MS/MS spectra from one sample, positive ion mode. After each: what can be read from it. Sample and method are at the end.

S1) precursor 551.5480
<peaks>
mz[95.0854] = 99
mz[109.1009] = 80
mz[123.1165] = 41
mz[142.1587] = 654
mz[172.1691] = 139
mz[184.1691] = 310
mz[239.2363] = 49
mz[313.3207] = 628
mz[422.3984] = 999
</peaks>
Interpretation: C35H71N2O2+; most likely C35H70N2O2 as [M+H]+. No structure assigned. Observed at 56.6 min.

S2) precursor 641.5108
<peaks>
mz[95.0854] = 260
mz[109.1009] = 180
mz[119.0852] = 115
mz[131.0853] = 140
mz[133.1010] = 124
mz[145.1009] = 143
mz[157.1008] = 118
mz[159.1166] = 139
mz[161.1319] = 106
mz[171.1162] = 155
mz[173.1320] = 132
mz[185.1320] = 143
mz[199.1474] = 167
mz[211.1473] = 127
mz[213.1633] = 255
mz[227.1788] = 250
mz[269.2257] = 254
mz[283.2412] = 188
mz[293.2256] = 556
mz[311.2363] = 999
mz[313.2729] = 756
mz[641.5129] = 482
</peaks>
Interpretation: Fragment formulas: 313.2729 C19H37O3+, 311.2363 C22H31O+, 293.2256 C22H29+. Tentative composition C41H69O5+. Observed at 58.0 min.

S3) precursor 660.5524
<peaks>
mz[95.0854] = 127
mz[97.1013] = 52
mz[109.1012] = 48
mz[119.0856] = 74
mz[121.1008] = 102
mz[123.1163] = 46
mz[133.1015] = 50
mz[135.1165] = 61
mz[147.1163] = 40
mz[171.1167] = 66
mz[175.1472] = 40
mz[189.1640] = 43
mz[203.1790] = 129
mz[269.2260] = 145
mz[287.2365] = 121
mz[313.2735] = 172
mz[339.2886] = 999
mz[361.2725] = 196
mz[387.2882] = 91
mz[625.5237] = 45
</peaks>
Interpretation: Peaks explained: 361.2725 C23H37O3+, 339.2886 C21H39O3+, 313.2735 C19H37O3+, 269.2260 C20H29+. Tentative composition C41H74NO5+. Observed at 58.8 min.

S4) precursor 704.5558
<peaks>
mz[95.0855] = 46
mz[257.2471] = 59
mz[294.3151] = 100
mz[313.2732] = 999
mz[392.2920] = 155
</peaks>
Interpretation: Fragment formulas: 392.2920 C20H43NO4P+, 313.2732 C19H37O3+, 294.3151 C20H40N+, 257.2471 C16H33O2+, 95.0855 C7H11+. [M+H]+ of PE O-34:1, C39H78NO7P. Observed at 59.5 min.

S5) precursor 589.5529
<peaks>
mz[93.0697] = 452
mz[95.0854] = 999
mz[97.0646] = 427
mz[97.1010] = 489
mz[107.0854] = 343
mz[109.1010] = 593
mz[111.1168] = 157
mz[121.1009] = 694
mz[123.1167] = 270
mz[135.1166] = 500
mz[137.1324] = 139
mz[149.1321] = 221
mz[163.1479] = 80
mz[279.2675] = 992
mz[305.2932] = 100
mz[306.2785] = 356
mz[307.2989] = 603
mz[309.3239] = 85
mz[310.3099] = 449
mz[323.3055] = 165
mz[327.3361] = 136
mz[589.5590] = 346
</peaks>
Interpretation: Tentative composition C39H73O3+. Observed at 59.9 min.

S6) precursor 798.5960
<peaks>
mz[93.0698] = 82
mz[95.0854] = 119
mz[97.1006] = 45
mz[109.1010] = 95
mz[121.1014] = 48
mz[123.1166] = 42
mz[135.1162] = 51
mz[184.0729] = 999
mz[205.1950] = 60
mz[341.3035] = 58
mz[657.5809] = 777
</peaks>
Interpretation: Assigned ions: 657.5809 C43H77O4+, 184.0729 C5H15NO4P+. The ion is C45H85NO8P+. Observed at 60.1 min.

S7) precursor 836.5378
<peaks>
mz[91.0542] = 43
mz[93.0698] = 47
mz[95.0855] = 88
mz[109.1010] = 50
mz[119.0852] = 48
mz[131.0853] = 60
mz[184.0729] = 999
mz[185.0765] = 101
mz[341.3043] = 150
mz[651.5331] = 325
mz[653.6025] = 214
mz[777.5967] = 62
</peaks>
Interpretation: Assigned ions: 341.3043 C21H41O3+, 184.0729 C5H15NO4P+, 131.0853 C10H11+, 95.0855 C7H11+. C46H79NO10P+; most likely C46H78NO10P as [M+H]+. No structure assigned. Observed at 60.5 min.

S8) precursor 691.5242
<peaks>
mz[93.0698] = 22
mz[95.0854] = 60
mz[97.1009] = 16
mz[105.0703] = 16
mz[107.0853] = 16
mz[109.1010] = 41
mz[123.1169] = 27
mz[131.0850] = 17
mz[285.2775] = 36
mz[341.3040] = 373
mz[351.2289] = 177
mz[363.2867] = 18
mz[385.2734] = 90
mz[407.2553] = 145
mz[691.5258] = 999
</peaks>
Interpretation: Peaks explained: 351.2289 C22H32NaO2+, 341.3040 C21H41O3+. Tentative composition C43H72NaO5+. Observed at 60.9 min.

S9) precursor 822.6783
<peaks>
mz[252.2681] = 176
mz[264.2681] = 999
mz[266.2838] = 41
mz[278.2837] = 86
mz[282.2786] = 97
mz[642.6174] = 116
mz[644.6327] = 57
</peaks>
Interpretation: Fragment formulas: 642.6174 C43H80NO2+, 282.2786 C18H36NO+, 264.2681 C18H34N+, 252.2681 C17H34N+. [M+H]+ of HexCer 18:1;O2/25:2, C49H91NO8 (rule-based lipid annotation). Observed at 61.6 min.

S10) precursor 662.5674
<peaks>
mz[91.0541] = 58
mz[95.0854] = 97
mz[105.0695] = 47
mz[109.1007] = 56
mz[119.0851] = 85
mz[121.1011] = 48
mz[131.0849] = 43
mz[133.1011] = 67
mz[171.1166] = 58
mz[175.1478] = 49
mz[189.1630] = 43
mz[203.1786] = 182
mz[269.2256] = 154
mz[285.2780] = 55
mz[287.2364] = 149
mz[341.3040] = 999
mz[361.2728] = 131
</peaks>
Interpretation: Main product ions: 361.2728 C23H37O3+, 341.3040 C21H41O3+, 287.2364 C20H31O+, 269.2256 C20H29+, 203.1786 C15H23+, 95.0854 C7H11+. Lipid DG 18:0_20:4 (C41H72O5, [M+NH4]+), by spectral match. Chain lengths come from the fragments; sn-positions and double-bond positions are open. Observed at 61.8 min.

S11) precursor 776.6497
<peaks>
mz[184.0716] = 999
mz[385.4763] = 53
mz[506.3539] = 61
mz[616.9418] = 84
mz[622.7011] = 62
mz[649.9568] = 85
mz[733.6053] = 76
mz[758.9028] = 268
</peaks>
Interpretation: ether phosphatidylcholine; PC O-36:0; C44H90NO7P; [M+H]+. Only the total of carbons and double bonds is known. Observed at 61.9 min.

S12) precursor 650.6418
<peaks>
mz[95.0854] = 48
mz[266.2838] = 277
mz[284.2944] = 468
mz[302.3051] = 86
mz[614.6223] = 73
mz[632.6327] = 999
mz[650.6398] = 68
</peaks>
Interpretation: Peaks explained: 632.6327 C42H82NO2+, 284.2944 C18H38NO+, 266.2838 C18H36N+. The ion is C42H84NO3+. Observed at 62.0 min.

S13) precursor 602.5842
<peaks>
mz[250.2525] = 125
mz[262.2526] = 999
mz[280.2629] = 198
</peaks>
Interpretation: Assigned ions: 280.2629 C18H34NO+, 262.2526 C18H32N+, 250.2525 C17H32N+. The ion is C40H76NO2+. Likely class: Fatty Acyls. Observed at 62.2 min.

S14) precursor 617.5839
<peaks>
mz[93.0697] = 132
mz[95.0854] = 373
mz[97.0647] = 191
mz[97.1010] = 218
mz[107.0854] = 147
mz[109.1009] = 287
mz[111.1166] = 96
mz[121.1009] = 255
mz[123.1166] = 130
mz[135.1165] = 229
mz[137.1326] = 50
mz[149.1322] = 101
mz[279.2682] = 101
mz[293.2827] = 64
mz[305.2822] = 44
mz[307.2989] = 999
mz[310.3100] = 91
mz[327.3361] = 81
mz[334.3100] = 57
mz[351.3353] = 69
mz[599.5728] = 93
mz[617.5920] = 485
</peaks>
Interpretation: Main product ions: 307.2989 C21H39O+, 109.1009 C8H13+, 95.0854 C7H11+. Formula only (level 4): C41H76O3, [M+H]+. Observed at 62.5 min.

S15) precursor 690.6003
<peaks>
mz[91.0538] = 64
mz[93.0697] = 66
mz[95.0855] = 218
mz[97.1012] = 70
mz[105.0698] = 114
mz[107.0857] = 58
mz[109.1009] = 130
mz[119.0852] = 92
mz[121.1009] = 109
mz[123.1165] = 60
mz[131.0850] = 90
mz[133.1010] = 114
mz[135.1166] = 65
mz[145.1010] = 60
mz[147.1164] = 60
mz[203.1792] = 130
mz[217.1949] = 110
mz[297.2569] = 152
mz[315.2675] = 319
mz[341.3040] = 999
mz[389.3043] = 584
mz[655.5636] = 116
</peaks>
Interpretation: Fragments: 389.3043 C25H41O3+, 341.3040 C21H41O3+, 315.2675 C22H35O+, 95.0855 C7H11+. diacylglycerol; DG 18:0_22:4; C43H76O5; [M+NH4]+. Double-bond positions are not determined. Observed at 63.2 min.

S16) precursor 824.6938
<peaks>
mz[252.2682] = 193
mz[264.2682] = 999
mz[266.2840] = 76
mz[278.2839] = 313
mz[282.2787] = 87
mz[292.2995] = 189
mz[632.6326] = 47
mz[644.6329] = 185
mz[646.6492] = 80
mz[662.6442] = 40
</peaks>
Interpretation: Assigned ions: 292.2995 C20H38N+, 278.2839 C19H36N+, 264.2682 C18H34N+, 252.2682 C17H34N+. [M+H]+ of HexCer 43:2;O2, C49H93NO8 (rule-based lipid annotation). Only the total of carbons and double bonds is known. Observed at 63.8 min.

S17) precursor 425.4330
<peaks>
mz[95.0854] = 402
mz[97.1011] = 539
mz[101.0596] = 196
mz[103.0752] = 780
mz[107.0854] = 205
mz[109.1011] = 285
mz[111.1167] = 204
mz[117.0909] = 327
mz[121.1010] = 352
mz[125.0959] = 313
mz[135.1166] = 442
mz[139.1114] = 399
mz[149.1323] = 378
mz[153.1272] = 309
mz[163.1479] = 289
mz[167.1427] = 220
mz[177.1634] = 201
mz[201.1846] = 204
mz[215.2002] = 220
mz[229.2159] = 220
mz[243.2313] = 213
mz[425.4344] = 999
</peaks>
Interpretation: Fragments: 149.1323 C11H17+, 139.1114 C9H15O+, 135.1166 C10H15+, 103.0752 C5H11O2+, 97.1011 C7H13+, 95.0854 C7H11+. The ion is C28H57O2+. Observed at 63.8 min.

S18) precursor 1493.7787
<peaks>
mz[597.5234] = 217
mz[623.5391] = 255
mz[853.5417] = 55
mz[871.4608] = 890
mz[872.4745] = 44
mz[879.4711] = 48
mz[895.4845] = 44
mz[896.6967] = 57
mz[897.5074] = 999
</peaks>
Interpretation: Unassigned. Observed at 64.3 min.

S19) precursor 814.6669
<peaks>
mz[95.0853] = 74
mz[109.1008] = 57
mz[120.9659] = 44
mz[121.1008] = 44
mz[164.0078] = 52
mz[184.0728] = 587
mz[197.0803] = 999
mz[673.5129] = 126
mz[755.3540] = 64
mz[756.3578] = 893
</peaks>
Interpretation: Assigned ions: 673.5129 C38H74O7P+, 197.0803 C10H13O4+, 184.0728 C5H15NO4P+, 95.0853 C7H11+. Formula only (level 4): ion C47H93NO7P+; adduct uncertain. Observed at 65.6 min.

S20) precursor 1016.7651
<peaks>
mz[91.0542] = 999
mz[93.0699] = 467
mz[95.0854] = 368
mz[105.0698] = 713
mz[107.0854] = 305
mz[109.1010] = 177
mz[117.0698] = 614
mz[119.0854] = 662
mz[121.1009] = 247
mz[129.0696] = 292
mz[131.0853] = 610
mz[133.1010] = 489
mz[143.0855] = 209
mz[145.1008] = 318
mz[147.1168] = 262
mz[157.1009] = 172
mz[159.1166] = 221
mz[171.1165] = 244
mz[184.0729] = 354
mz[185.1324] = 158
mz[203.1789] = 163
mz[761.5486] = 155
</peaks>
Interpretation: Assigned ions: 105.0698 C8H9+, 91.0542 C7H7+. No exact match. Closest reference: TG 62:15 ([M+NH4]+ 990.7545), shifted by +26.0157 (+C2H2). Formula C67H98O6, [M+NH4]+. Suggests C2H2 more (two carbons and a double bond). The scaffold is a hypothesis. Observed at 68.2 min.

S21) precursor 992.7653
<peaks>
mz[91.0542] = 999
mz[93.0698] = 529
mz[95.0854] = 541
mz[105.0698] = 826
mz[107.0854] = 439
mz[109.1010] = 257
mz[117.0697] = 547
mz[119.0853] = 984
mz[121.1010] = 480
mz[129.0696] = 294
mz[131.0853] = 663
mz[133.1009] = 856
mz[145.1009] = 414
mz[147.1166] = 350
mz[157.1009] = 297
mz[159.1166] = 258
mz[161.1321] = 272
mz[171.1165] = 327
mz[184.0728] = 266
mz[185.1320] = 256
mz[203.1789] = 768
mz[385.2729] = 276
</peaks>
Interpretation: Lipid: TG 62:14 (C65H98O6, [M+NH4]+). Only the total of carbons and double bonds is known. Observed at 68.4 min.

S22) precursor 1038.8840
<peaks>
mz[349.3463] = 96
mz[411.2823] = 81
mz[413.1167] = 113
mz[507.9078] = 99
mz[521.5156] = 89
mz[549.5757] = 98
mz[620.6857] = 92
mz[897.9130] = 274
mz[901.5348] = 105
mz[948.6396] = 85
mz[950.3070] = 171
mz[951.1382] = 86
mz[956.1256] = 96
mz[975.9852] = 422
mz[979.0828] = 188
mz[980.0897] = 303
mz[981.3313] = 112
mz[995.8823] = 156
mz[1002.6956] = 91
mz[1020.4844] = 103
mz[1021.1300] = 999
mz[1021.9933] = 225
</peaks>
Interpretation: Not annotated. Observed at 68.6 min.

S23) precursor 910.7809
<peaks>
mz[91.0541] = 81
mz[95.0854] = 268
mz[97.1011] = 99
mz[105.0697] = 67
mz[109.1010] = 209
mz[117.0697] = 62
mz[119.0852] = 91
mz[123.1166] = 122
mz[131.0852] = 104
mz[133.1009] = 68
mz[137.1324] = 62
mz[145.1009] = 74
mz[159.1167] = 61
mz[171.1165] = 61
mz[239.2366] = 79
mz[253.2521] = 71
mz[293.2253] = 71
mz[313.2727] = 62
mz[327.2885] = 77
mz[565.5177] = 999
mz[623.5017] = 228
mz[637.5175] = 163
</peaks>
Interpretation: Assigned ions: 623.5017 C41H67O4+, 565.5177 C36H69O4+, 109.1010 C8H13+, 95.0854 C7H11+. [M+NH4]+ of TG 55:6, C58H100O6 (rule-based lipid annotation). Only the total of carbons and double bonds is known. Observed at 70.8 min.

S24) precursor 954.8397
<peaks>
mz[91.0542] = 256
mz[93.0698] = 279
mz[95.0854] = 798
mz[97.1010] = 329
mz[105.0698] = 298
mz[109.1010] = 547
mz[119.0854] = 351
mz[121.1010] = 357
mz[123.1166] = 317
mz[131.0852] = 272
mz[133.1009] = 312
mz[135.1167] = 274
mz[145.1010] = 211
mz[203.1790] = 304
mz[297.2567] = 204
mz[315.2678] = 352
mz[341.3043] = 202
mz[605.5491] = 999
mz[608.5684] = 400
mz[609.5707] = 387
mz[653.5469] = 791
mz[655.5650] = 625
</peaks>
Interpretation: Main product ions: 653.5469 C43H73O4+, 605.5491 C39H73O4+, 95.0854 C7H11+. The ion is C61H112NO6+. Observed at 71.9 min.

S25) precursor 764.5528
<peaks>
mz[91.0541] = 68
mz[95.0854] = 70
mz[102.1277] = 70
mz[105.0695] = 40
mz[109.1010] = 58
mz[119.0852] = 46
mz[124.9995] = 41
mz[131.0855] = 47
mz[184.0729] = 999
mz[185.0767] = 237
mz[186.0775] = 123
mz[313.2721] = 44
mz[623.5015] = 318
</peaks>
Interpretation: Fragment formulas: 184.0729 C5H15NO4P+, 102.1277 C6H16N+, 95.0854 C7H11+. Level 3: PC O-36:6 | C44H78NO7P | [M+H]+. Observed at 78.0 min.

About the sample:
Sample origin: Mus musculus
MS platform: LTQ Orbitrap Velos
Study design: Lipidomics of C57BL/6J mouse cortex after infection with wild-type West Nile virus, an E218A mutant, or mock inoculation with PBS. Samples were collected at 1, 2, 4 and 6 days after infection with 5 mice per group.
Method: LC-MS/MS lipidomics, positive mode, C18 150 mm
Material: brain cortex
Extract: MPLEx chloroform/methanol, lipid phase
Treatment: mock (PBS)
Strain: C57BL/6J
Time: 1 days
Data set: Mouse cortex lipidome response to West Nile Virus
Tags: omics, lipidomics, WNV
